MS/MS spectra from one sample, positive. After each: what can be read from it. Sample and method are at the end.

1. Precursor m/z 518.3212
strong (>30%): 90.9766 104.1069 [C5H14NO+] 459.2477 [C21H41NaO7P+]
medium (5-30%): 86.0967 [C5H12N+] 146.9818 [C2H5NaO4P+] 299.0612 313.2726 [C19H37O3+] 518.3232 [C24H50NNaO7P+ (precursor)]
Call: C24H50NO7P, seen as [M+Na]+: LPC 16:0. Eluted at 8.3 min.

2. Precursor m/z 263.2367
strong (>30%): 67.0546 [C5H7+] 81.0701 [C6H9+] 95.0855 [C7H11+] 109.1013 [C8H13+] 245.2262 [C18H29+] 263.2366 [C18H31O+ (precursor)]
medium (5-30%): 57.0704 [C4H9+] 83.0858 [C6H11+] 93.0702 [C7H9+] 105.0702 [C8H9+] 107.0856 [C8H11+] 119.0858 [C9H11+] 121.1013 [C9H13+] 123.1171 [C9H15+] 133.1009 [C10H13+] 135.1173 [C10H15+] 147.1172 [C11H15+] 149.1327 [C11H17+] 161.1325 [C12H17+] 163.1486 [C12H19+] 165.1641 [C12H21+] 175.1486 [C13H19+]
Call: Ion formula C18H31O+; adduct and structure open. Likely class: Fatty Acyls. (p = 1.00). Eluted at 7.9 min.

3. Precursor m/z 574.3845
strong (>30%): 104.1070 [C5H14NO+] 146.9818 [C2H5NaO4P+] 515.3107 [C25H49NaO7P+]
medium (5-30%): 86.0965 [C5H12N+] 369.3360 [C23H45O3+] 516.3137 574.3844 [C28H58NNaO7P+ (precursor)]
Call: C28H58NNaO7P+; most likely C28H58NO7P as [M+Na]+. No structure assigned. Likely class: Glycerophospholipids. (p = 1.00). Eluted at 7.5 min.

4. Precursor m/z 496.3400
strong (>30%): 104.1071 [C5H14NO+] 184.0735 [C5H15NO4P+]
medium (5-30%): 86.0964 [C5H12N+] 89.0600 124.9998 [C2H6O4P+] 496.3405 [C24H51NO7P+ (precursor)]
weak (<5%): 133.0860
Call: lysophosphatidylcholine; LPC 16:0; C24H50NO7P; [M+H]+. Eluted at 8.0 min.

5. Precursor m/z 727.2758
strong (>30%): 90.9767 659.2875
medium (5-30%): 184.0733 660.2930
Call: No confident match or formula. Eluted at 8.1 min.

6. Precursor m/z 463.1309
strong (>30%): 91.0574 [C4H11S+] 223.0639 225.0432 299.0613 [C16H13NO3S+•]
medium (5-30%): 73.0472 90.9766 123.0441 [C7H7O2+] 129.9879 167.0552 227.0235 283.0282 285.0086 297.0810 300.0622 355.0691 [C19H10F3N2O2+] 445.3714
weak (<5%): 226.0439 281.0517 [C16H7F2N2O+]
Call: Ion formula C23H22F3N2O3S+; adduct and structure open. (p = 0.92). Eluted at 7.6 min.

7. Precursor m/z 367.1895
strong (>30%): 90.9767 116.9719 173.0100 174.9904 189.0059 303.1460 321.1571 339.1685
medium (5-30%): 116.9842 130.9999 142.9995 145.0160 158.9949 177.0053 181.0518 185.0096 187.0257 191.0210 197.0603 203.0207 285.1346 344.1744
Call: Unknown. Eluted at 7.6 min.

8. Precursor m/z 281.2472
strong (>30%): 55.0547 [C4H7+] 57.0704 [C4H9+] 69.0702 [C5H9+] 81.0701 [C6H9+] 83.0857 [C6H11+] 85.0285 [C4H5O2+] 95.0855 [C7H11+] 97.1013 [C7H13+] 109.1013 [C8H13+] 111.1170 [C8H15+] 133.1013 [C10H13+] 147.1170 [C11H15+] 245.2262 [C18H29+] 263.2373 [C18H31O+] 281.2475 [C18H33O2+ (precursor)]
medium (5-30%): 67.0546 [C5H7+] 71.0858 [C5H11+] 107.0855 [C8H11+] 119.0857 [C9H11+] 121.1010 [C9H13+] 135.1171 [C10H15+] 161.1323
Call: Ion formula C18H33O2+; adduct and structure open. (p = 1.00). Eluted at 7.9 min.

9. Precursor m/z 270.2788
strong (>30%): 158.1541 [C9H20NO+] 270.2790 [C17H36NO+ (precursor)]
medium (5-30%): 57.0704 [C4H9+] 71.0858 [C5H11+] 135.0029 228.2325 [C14H30NO+]
weak (<5%): 69.0702 [C5H9+] 81.0701 [C6H9+] 159.1574 229.2350
Call: Ion formula C17H36NO+; adduct and structure open. (p = 1.00). Eluted at 7.8 min.

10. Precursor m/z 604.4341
strong (>30%): 104.1070 [C5H14NO+] 184.0735 [C5H15NO4P+]
medium (5-30%): 86.0965 [C5H12N+] 325.2115 604.4393 [C32H63NO7P+ (precursor)]
weak (<5%): 586.4204
Call: lysophosphatidylcholine; LPC 24:2; C32H62NO7P; [M+H]+. Eluted at 7.9 min.

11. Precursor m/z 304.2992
strong (>30%): 304.2993 [C21H38N+ (precursor)]
medium (5-30%): 80.0497 [C5H6N+] 90.9767 136.0756
weak (<5%): 57.0703 [C4H9+] 71.0858 [C5H11+] 113.0596 121.1012 [C9H13+]
Call: [M]+ of C21H38N: Cetylpyridinium, CCCCCCCCCCCCCCCC[n+]1ccccc1, or an isomer much like it. (p = 0.90). Eluted at 7.8 min.
Structure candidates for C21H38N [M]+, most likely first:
- Cetylpyridinium, CCCCCCCCCCCCCCCC[n+]1ccccc1: 90%
- none of these: 10%

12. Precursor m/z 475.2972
strong (>30%): 251.0467 [C12H12O4P+] 307.1088 [C16H20O4P+] 363.1722 [C20H28O4P+]
medium (5-30%): 57.0704 [C4H9+] 252.0501 308.1122 364.1762 419.2346 [C24H36O4P+]
Call: C28H44O4P+; most likely C28H43O4P as [M+H]+. No structure assigned. Likely class: Organic phosphoric acids and derivatives. (p = 0.90). Eluted at 7.8 min.
Structure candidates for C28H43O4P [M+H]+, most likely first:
- bis(2,4-ditert-butylphenyl) hydrogen phosphate, CC(C)(C)c1ccc(OP(=O)(O)Oc2ccc(C(C)(C)C)cc2C(C)(C)C)c(C(C)(C)C)c1: 30%
- bis(2,6-ditert-butylphenyl) hydrogen phosphate, CC(C)(C)c1cccc(C(C)(C)C)c1OP(=O)(O)Oc1c(C(C)(C)C)cccc1C(C)(C)C: 7%
- CC(C)(C)CC(C)(C)c1ccc(OP(=O)(O)Oc2ccc(C(C)(C)CC(C)(C)C)cc2)cc1: 4%
- bis(3,5-ditert-butylphenyl) hydrogen phosphate, CC(C)(C)c1cc(OP(=O)(O)Oc2cc(C(C)(C)C)cc(C(C)(C)C)c2)cc(C(C)(C)C)c1: 3%
- none of these: 56%

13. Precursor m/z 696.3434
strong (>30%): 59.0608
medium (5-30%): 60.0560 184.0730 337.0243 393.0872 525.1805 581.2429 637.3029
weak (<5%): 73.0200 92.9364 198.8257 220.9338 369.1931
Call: Not annotated. Eluted at 8.1 min.

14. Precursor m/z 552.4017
strong (>30%): 104.1070 [C5H14NO+] 184.0734 [C5H15NO4P+]
medium (5-30%): 86.0965 [C5H12N+] 552.4041 [C28H59NO7P+ (precursor)]
weak (<5%): 125.0000 [C2H6O4P+]
Call: Lipid: LPC 20:0 (C28H58NO7P, [M+H]+). Eluted at 7.5 min.

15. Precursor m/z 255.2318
strong (>30%): 55.0548 [C4H7+] 57.0704 [C4H9+] 69.0702 [C5H9+] 71.0859 [C5H11+] 81.0701 [C6H9+] 83.0857 [C6H11+] 85.1013 [C6H13+] 95.0855 [C7H11+] 97.0648 [C6H9O+] 97.1013 [C7H13+] 107.0857 [C8H11+] 109.1013 [C8H13+] 121.1015 [C9H13+] 135.1168 [C10H15+] 149.1328 163.1484 219.2110 [C16H27+] 237.2218 [C16H29O+]
medium (5-30%): 67.0546 [C5H7+] 93.0700 [C7H9+] 111.0803 [C7H11O+] 139.1120 [C9H15O+]
Call: Ion formula C16H31O2+; adduct and structure open. (p = 1.00). Eluted at 7.7 min.

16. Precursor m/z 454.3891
strong (>30%): 85.0285 [C4H5O2+] 454.3891 [C27H52NO4+ (precursor)]
medium (5-30%): 60.0812 [C3H10N+]
Call: acylcarnitine; CAR 20:1; C27H51NO4; [M+H]+. Eluted at 7.5 min.

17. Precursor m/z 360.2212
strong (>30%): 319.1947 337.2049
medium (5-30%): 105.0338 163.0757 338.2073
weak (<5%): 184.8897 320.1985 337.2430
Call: Not annotated. Eluted at 7.9 min.

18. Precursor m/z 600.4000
strong (>30%): 104.1070 [C5H14NO+]
medium (5-30%): 86.0965 [C5H12N+] 146.9819 [C2H5NaO4P+] 541.3261 [C27H51NaO7P+] 600.3986 [C30H60NNaO7P+ (precursor)]
Call: [M+Na]+ of LPC 22:1, C30H60NO7P. (p = 0.93). Eluted at 7.7 min.

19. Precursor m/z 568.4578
strong (>30%): 102.0914 [C5H12NO+] 123.1169 [C9H15+] 311.2939 [C20H39O2+] 368.3526 [C23H46NO2+] 568.4577 [C33H62NO6+ (precursor)]
medium (5-30%): 81.0701 [C6H9+] 84.0809 [C5H10N+] 312.2981 369.3560
weak (<5%): 62.0604 [C2H8NO+] 394.3670 [C25H48NO2+]
Call: C33H62NO6+; most likely C33H61NO6 as [M+H]+. No structure assigned. Likely class: Fatty Acyls. (p = 0.97). Eluted at 7.9 min.
Structure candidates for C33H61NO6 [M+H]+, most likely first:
- CCCCCCCCCCCCCCCCCC(=O)OCCN1C(C)(C)CC(OC(=O)CCC(=O)O)CC1(C)C (in silico): 22%
- none of these: 78%

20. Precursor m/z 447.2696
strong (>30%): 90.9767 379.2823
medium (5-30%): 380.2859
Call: No confident match or formula. Eluted at 7.9 min.

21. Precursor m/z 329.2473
strong (>30%): 329.2474 [C22H33O2+ (precursor)]
medium (5-30%): 67.0546 [C5H7+] 81.0700 [C6H9+] 91.0542 [C7H7+] 93.0700 [C7H9+] 95.0856 [C7H11+] 105.0699 [C8H9+] 107.0855 [C8H11+] 109.1012 [C8H13+] 119.0856 [C9H11+] 121.1012 [C9H13+] 131.0855 [C10H11+] 133.1012 [C10H13+] 135.1168 [C10H15+] 145.1013 [C11H13+] 147.1169 [C11H15+] 159.1170 [C12H15+] 161.1326 [C12H17+] 173.1325 [C13H17+] 175.1482 [C13H19+] 215.1796 [C16H23+] 311.2364 [C22H31O+]
Call: Ion formula C22H33O2+; adduct and structure open. Likely class: Fatty Acyls. (p = 1.00). Eluted at 7.8 min.

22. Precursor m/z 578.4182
strong (>30%): 104.1070 [C5H14NO+] 184.0734 [C5H15NO4P+]
medium (5-30%): 86.0965 [C5H12N+] 124.9998 [C2H6O4P+] 578.4166 [C30H61NO7P+ (precursor)]
weak (<5%): 60.0813 [C3H10N+] 560.4071 [C30H59NO6P+]
Call: Lipid: LPC 22:1 (C30H60NO7P, [M+H]+). Eluted at 7.7 min.

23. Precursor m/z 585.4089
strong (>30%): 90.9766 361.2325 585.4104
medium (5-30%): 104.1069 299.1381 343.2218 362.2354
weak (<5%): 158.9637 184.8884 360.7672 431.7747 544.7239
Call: Not annotated. Eluted at 8.3 min.

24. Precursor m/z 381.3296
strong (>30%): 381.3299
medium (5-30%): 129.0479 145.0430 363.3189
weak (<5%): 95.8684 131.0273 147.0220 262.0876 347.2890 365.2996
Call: No confident match or formula. Eluted at 7.8 min.

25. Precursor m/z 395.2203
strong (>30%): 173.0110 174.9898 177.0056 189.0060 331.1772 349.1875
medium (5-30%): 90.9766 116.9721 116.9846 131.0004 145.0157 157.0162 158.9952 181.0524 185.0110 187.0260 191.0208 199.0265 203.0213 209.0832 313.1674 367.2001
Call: Unassigned. Eluted at 8.2 min.
